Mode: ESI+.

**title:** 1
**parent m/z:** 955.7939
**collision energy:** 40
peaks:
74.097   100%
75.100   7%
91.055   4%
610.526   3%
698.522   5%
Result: No confident match or formula. Elutes at 951 s.

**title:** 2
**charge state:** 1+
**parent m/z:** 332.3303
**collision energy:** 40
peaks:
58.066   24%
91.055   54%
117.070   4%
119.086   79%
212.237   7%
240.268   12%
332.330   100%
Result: Ion formula probably C23H42N+. (p = 0.79). Elutes at 954 s.
Peak assignments: 58.066 C3H8N+ | 91.055 C7H7+ | 117.070 C9H9+ | 119.086 C9H11+ | 212.237 C14H30N+ | 240.268 C16H34N+ loss of C7H8 | 332.330 C23H42N+ (precursor)

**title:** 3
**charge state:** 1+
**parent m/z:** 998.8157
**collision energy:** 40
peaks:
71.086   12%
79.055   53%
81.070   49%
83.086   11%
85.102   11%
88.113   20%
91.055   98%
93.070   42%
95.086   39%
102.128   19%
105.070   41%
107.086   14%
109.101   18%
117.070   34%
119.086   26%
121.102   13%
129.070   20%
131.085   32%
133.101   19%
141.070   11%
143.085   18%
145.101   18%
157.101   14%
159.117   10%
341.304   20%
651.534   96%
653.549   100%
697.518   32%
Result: Ion formula C65H108NO6+; adduct and structure open. Likely class: Glycerolipids. (p = 0.99). Elutes at 958 s.
Peak assignments: 71.086 C5H11+ | 79.055 C6H7+ | 81.070 C6H9+ | 83.086 C6H11+ | 85.102 C6H13+ | 91.055 C7H7+ | 93.070 C7H9+ | 95.086 C7H11+ | 105.070 C8H9+ | 107.086 C8H11+ | 109.101 C8H13+ | 117.070 C9H9+ | 119.086 C9H11+ | 121.102 C9H13+ | 129.070 C10H9+ | 131.085 C10H11+ | 133.101 C10H13+ | 141.070 C11H9+ | 143.085 C11H11+ | 145.101 C11H13+ | 157.101 C12H13+ | 159.117 C12H15+ | 651.534 C43H71O4+ | 653.549 C43H73O4+ | 697.518 C47H69O4+

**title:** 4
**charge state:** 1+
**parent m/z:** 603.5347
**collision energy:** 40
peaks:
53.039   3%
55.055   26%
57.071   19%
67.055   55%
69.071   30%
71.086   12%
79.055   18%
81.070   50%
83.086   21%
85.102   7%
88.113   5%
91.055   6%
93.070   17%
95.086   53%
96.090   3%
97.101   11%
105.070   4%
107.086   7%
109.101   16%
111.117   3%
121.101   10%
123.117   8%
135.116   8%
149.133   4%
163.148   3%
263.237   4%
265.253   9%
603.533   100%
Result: Ion formula C39H71O4+; adduct and structure open. Likely class: Glycerolipids. (p = 1.00). Elutes at 960 s.
Peak assignments: 53.039 C4H5+ | 55.055 C4H7+ | 57.071 C4H9+ | 67.055 C5H7+ | 69.071 C5H9+ | 71.086 C5H11+ | 79.055 C6H7+ | 81.070 C6H9+ | 83.086 C6H11+ | 85.102 C6H13+ | 91.055 C7H7+ | 93.070 C7H9+ | 95.086 C7H11+ | 97.101 C7H13+ | 105.070 C8H9+ | 107.086 C8H11+ | 109.101 C8H13+ | 111.117 C8H15+ | 121.101 C9H13+ | 123.117 C9H15+ | 135.116 C10H15+ | 149.133 C11H17+ | 163.148 C12H19+ | 263.237 C18H31O+ | 265.253 C18H33O+ | 603.533 C39H71O4+ (precursor)

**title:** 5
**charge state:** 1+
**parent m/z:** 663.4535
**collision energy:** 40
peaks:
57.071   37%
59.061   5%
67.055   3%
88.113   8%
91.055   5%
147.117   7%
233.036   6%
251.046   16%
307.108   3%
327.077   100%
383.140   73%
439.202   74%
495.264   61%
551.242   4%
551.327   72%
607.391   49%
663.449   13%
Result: No confident match or formula. Elutes at 961 s.

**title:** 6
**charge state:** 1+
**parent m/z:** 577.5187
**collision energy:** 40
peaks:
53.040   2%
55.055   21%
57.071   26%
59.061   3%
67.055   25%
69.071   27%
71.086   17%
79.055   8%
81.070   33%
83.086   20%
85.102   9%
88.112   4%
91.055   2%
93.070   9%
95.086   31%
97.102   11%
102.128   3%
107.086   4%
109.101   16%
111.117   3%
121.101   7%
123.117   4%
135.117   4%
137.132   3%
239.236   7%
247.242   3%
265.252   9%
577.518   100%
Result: Ion formula C37H69O4+; adduct and structure open. Likely class: Glycerolipids. (p = 1.00). Elutes at 962 s.
Peak assignments: 53.040 C4H5+ | 55.055 C4H7+ | 57.071 C4H9+ | 67.055 C5H7+ | 69.071 C5H9+ | 71.086 C5H11+ | 79.055 C6H7+ | 81.070 C6H9+ | 83.086 C6H11+ | 85.102 C6H13+ | 91.055 C7H7+ | 93.070 C7H9+ | 95.086 C7H11+ | 97.102 C7H13+ | 107.086 C8H11+ | 109.101 C8H13+ | 111.117 C8H15+ | 121.101 C9H13+ | 123.117 C9H15+ | 135.117 C10H15+ | 137.132 C10H17+ | 247.242 C18H31+ | 265.252 C18H33O+ | 577.518 C37H69O4+ (precursor)

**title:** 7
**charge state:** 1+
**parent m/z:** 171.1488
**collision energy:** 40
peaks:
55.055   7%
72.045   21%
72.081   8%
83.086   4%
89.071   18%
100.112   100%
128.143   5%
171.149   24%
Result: C9H19N2O+; most likely C9H18N2O as [M+H]+. No structure assigned. (p = 0.93). Elutes at 963 s.
Chance of each structure for C9H18N2O [M+H]+: 0.04 3-amino-N-cyclohexylpropanamide, NCCC(=O)NC1CCCCC1 | 0.04 1-Cyclohexyl-3-ethylurea, CCNC(=O)NC1CCCCC1 | 0.03 2-amino-N-cyclohexylpropanamide, CC(N)C(=O)NC1CCCCC1 | 0.89 none of these
Peak assignments: 55.055 C4H7+ | 72.045 C3H6NO+ loss of C6H13N | 72.081 C4H10N+ loss of C5H9NO | 83.086 C6H11+ loss of C3H8N2O | 89.071 C3H9N2O+ loss of C6H10 | 100.112 C6H14N+ loss of C3H5NO | 128.143 C8H18N+ loss of HNCO | 171.149 C9H19N2O+ (precursor)

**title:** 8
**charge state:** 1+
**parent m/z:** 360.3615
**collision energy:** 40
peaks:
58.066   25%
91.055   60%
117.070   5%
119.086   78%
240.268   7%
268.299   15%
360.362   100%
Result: Ion formula C25H46N+; adduct and structure open. Likely class: Benzene and substituted derivatives. (p = 1.00). Elutes at 964 s.
Peak assignments: 58.066 C3H8N+ | 91.055 C7H7+ | 117.070 C9H9+ | 119.086 C9H11+ | 268.299 C18H38N+ loss of C7H8 | 360.362 C25H46N+ (precursor)

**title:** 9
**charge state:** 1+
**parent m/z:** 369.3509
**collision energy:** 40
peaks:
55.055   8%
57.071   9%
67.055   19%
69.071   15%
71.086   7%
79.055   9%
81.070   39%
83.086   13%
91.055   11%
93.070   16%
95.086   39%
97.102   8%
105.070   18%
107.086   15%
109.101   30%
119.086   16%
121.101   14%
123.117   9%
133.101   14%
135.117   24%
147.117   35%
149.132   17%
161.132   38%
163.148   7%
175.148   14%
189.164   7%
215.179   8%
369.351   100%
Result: Ion formula C27H45+; adduct and structure open. Likely class: Steroids and steroid derivatives. (p = 1.00). Elutes at 964 s.
Peak assignments: 55.055 C4H7+ | 57.071 C4H9+ | 67.055 C5H7+ | 69.071 C5H9+ | 71.086 C5H11+ | 79.055 C6H7+ | 81.070 C6H9+ | 83.086 C6H11+ | 91.055 C7H7+ | 93.070 C7H9+ | 95.086 C7H11+ | 97.102 C7H13+ | 105.070 C8H9+ | 107.086 C8H11+ | 109.101 C8H13+ | 119.086 C9H11+ | 121.101 C9H13+ | 123.117 C9H15+ | 133.101 C10H13+ | 135.117 C10H15+ | 147.117 C11H15+ | 149.132 C11H17+ | 161.132 C12H17+ | 163.148 C12H19+ | 175.148 C13H19+ | 189.164 C14H21+ | 215.179 C16H23+ | 369.351 C27H45+ (precursor)

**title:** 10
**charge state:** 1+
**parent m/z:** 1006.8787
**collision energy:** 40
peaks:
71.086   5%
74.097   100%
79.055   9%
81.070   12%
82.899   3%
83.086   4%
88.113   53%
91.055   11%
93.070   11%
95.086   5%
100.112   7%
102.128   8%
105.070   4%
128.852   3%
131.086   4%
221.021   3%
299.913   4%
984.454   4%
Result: Ion formula C65H116NO6+; adduct and structure open. Likely class: Glycerolipids. (p = 0.99). Elutes at 965 s.
Peak assignments: 71.086 C5H11+ | 79.055 C6H7+ | 81.070 C6H9+ | 91.055 C7H7+ | 93.070 C7H9+ | 95.086 C7H11+ | 105.070 C8H9+

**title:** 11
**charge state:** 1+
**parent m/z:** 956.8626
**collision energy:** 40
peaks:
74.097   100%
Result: Ion formula C61H114NO6+; adduct and structure open. Likely class: Glycerolipids. (p = 0.95). Elutes at 967 s.

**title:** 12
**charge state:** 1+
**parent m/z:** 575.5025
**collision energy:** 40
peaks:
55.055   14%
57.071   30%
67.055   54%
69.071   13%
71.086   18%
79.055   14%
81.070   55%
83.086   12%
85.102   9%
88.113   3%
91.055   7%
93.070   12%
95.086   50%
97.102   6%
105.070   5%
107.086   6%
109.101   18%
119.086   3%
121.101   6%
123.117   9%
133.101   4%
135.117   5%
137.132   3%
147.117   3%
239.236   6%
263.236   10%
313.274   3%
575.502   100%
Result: Ion formula C37H67O4+; adduct and structure open. Likely class: Glycerolipids. (p = 1.00). Elutes at 968 s.
Peak assignments: 55.055 C4H7+ | 57.071 C4H9+ | 67.055 C5H7+ | 69.071 C5H9+ | 71.086 C5H11+ | 79.055 C6H7+ | 81.070 C6H9+ | 83.086 C6H11+ | 85.102 C6H13+ | 91.055 C7H7+ | 93.070 C7H9+ | 95.086 C7H11+ | 97.102 C7H13+ | 105.070 C8H9+ | 107.086 C8H11+ | 109.101 C8H13+ | 119.086 C9H11+ | 121.101 C9H13+ | 123.117 C9H15+ | 133.101 C10H13+ | 135.117 C10H15+ | 137.132 C10H17+ | 147.117 C11H15+ | 313.274 C19H37O3+ | 575.502 C37H67O4+ (precursor)

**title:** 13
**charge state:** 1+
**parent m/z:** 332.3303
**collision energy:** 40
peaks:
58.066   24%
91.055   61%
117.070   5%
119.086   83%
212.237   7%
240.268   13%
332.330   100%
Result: Ion formula probably C23H42N+. (p = 0.79). Elutes at 970 s.
Peak assignments: 58.066 C3H8N+ | 91.055 C7H7+ | 117.070 C9H9+ | 119.086 C9H11+ | 212.237 C14H30N+ | 240.268 C16H34N+ loss of C7H8 | 332.330 C23H42N+ (precursor)

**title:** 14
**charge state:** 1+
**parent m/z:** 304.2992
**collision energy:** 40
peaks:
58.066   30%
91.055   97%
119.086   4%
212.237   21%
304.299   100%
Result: [M]+ of C21H38N: Benzododecinium, CCCCCCCCCCCC[N+](C)(C)Cc1ccccc1, or an isomer much like it. Likely class: Benzene and substituted derivatives. (p = 0.97). Elutes at 973 s.
Chance of each structure for C21H38N [M]+: 0.97 Benzododecinium, CCCCCCCCCCCC[N+](C)(C)Cc1ccccc1 | 0.03 none of these
Peak assignments: 58.066 C3H8N+ | 91.055 C7H7+ | 212.237 C14H30N+ loss of C7H8 | 304.299 C21H38N+ (precursor)

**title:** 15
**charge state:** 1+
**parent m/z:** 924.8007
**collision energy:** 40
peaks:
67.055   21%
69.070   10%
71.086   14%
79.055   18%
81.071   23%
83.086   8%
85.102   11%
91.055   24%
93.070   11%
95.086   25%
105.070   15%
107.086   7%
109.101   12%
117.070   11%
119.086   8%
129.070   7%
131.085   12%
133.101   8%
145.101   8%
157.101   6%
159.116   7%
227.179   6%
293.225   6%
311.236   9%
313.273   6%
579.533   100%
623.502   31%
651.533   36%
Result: [M+NH4]+ of TG 56:6, C59H102O6 (rule-based lipid annotation). Sum composition; the individual chains are not resolved. Elutes at 974 s.
Peak assignments: 67.055 C5H7+ | 69.070 C5H9+ | 71.086 C5H11+ | 79.055 C6H7+ | 81.071 C6H9+ | 83.086 C6H11+ | 85.102 C6H13+ | 91.055 C7H7+ | 93.070 C7H9+ | 95.086 C7H11+ | 105.070 C8H9+ | 107.086 C8H11+ | 109.101 C8H13+ | 117.070 C9H9+ | 119.086 C9H11+ | 129.070 C10H9+ | 131.085 C10H11+ | 133.101 C10H13+ | 145.101 C11H13+ | 157.101 C12H13+ | 227.179 C17H23+ | 313.273 C19H37O3+ | 579.533 C37H71O4+ | 623.502 C41H67O4+ | 651.533 C43H71O4+

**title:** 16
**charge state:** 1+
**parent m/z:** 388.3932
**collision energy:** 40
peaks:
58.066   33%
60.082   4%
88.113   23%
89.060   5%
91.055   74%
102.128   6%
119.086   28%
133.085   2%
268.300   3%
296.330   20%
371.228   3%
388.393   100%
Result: Ion formula C27H50N+; adduct and structure open. Likely class: Benzene and substituted derivatives. (p = 1.00). Elutes at 977 s.
Peak assignments: 58.066 C3H8N+ | 60.082 C3H10N+ | 88.113 C5H14N+ | 91.055 C7H7+ | 102.128 C6H16N+ | 119.086 C9H11+ | 296.330 C20H42N+ loss of C7H8 | 388.393 C27H50N+ (precursor)

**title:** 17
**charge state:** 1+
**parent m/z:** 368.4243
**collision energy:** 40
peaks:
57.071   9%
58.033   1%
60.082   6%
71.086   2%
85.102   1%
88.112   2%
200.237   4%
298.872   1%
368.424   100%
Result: Ion formula C25H54N+; adduct and structure open. Likely class: Organonitrogen compounds. (p = 0.96). Elutes at 979 s.
Peak assignments: 57.071 C4H9+ | 60.082 C3H10N+ | 71.086 C5H11+ | 85.102 C6H13+ | 88.112 C5H14N+ | 200.237 C13H30N+ | 368.424 C25H54N+ (precursor)

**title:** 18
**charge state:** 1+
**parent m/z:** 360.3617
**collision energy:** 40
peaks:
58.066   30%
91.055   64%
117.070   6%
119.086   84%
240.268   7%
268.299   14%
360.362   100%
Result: Ion formula C25H46N+; adduct and structure open. Likely class: Benzene and substituted derivatives. (p = 1.00). Elutes at 980 s.
Peak assignments: 58.066 C3H8N+ | 91.055 C7H7+ | 117.070 C9H9+ | 119.086 C9H11+ | 240.268 C16H34N+ | 268.299 C18H38N+ loss of C7H8 | 360.362 C25H46N+ (precursor)

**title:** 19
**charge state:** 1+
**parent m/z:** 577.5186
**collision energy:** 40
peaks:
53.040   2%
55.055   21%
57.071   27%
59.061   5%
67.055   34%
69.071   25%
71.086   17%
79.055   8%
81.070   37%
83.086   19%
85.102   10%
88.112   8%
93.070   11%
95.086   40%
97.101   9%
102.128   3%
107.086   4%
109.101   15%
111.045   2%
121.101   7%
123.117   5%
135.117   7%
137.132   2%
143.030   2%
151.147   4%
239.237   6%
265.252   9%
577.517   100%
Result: Ion formula C37H69O4+; adduct and structure open. Likely class: Glycerolipids. (p = 1.00). Elutes at 985 s.
Peak assignments: 53.040 C4H5+ | 55.055 C4H7+ | 57.071 C4H9+ | 67.055 C5H7+ | 69.071 C5H9+ | 71.086 C5H11+ | 79.055 C6H7+ | 81.070 C6H9+ | 83.086 C6H11+ | 85.102 C6H13+ | 93.070 C7H9+ | 95.086 C7H11+ | 97.101 C7H13+ | 107.086 C8H11+ | 109.101 C8H13+ | 111.045 C6H7O2+ | 121.101 C9H13+ | 123.117 C9H15+ | 135.117 C10H15+ | 137.132 C10H17+ | 239.237 C16H31O+ | 265.252 C18H33O+ | 577.517 C37H69O4+ (precursor)

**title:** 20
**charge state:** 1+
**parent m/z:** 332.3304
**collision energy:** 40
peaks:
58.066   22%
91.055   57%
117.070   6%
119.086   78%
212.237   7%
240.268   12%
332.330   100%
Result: Ion formula probably C23H42N+. (p = 0.79). Elutes at 987 s.
Peak assignments: 58.066 C3H8N+ | 91.055 C7H7+ | 117.070 C9H9+ | 119.086 C9H11+ | 212.237 C14H30N+ | 240.268 C16H34N+ loss of C7H8 | 332.330 C23H42N+ (precursor)

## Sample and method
Sample origin: Mus musculus
Mass spectrometer: Thermo Q Exactive Plus Orbitrap
Time: 3 days post-surgery
Genotype: Fgf21 floxed control (wild type)
Material: heart
Treatment: sham surgery (control)
Method: positive ion mode, reversed phase C18
Sample metadata: timepoint: 3 Days
Study: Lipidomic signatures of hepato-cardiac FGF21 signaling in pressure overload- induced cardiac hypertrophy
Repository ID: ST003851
